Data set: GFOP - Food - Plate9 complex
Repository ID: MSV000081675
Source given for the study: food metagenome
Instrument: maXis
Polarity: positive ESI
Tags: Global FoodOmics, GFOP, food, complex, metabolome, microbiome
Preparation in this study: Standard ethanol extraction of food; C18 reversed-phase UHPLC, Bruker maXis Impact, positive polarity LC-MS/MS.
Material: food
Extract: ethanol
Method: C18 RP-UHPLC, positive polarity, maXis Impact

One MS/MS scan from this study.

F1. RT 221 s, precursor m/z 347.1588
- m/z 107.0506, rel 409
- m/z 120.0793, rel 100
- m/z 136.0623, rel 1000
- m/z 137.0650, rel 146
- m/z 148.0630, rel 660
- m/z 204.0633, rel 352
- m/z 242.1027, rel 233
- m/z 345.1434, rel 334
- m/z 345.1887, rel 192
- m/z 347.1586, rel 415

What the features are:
F1 (347.1588): No confident match or formula.
